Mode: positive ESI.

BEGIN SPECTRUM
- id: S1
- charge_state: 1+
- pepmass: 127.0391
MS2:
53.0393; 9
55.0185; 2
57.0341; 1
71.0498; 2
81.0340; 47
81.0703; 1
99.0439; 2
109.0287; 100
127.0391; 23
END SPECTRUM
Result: The ion is C6H7O3+. Estimated probability 1.00. Eluted at 5.2 min.
Annotated peaks: m/z 127.0391 C6H7O3+ precursor | m/z 109.0287 C6H5O2+ (H2O lost) | m/z 81.0340 C5H5O+ (CH2O2 lost) | m/z 53.0393 C4H5+ (C2H2O3 lost)

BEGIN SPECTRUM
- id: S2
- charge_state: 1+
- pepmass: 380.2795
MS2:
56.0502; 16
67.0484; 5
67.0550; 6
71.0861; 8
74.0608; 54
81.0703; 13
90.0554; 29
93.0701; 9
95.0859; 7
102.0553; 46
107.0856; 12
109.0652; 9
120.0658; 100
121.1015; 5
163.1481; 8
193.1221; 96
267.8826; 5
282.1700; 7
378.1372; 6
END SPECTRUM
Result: Ion C22H38NO4+, likely [M+H]+ of C22H37NO4; structure open. Class: Carboxylic acids and derivatives. Estimated probability 0.97. Eluted at 5.3 min.
Annotated peaks: m/z 282.1700 C15H24NO4+ (C7H14 lost) | m/z 193.1221 C12H17O2+ | m/z 163.1481 C12H19+ | m/z 121.1015 C9H13+ | m/z 120.0658 C4H10NO3+ | m/z 109.0652 C7H9O+ | m/z 107.0856 C8H11+ | m/z 102.0553 C4H8NO2+ | m/z 95.0859 C7H11+ | m/z 93.0701 C7H9+ | m/z 90.0554 C3H8NO2+ | m/z 81.0703 C6H9+ | m/z 74.0608 C3H8NO+ | m/z 71.0861 C5H11+ | m/z 67.0550 C5H7+ | m/z 56.0502 C3H6N+

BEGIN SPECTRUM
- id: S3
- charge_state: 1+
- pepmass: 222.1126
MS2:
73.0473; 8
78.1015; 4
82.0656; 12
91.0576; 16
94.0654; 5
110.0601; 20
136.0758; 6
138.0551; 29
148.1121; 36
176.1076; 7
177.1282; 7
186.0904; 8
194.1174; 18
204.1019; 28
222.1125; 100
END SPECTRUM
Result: Ion C12H16NO3+, likely [M+H]+ of C12H15NO3; structure open. Estimated probability 0.87. Eluted at 5.3 min.
Annotated peaks: m/z 222.1125 C12H16NO3+ precursor | m/z 204.1019 C12H14NO2+ (H2O lost) | m/z 194.1174 C11H16NO2+ (CO lost) | m/z 176.1076 C11H14NO+ (CH2O2 lost) | m/z 148.1121 C10H14N+ (C2H2O3 lost) | m/z 138.0551 C7H8NO2+ (C5H8O lost) | m/z 136.0758 C8H10NO+ (C4H6O2 lost) | m/z 110.0601 C6H8NO+ | m/z 94.0654 C6H8N+ | m/z 82.0656 C5H8N+

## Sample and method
Organisms in the study include: Botrytis cinerea, Bacillus subtilis
Acquired on: Q Exactive HF
Method: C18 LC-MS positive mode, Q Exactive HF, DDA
Data set: Botrytis-Bacillus - Interaction
MassIVE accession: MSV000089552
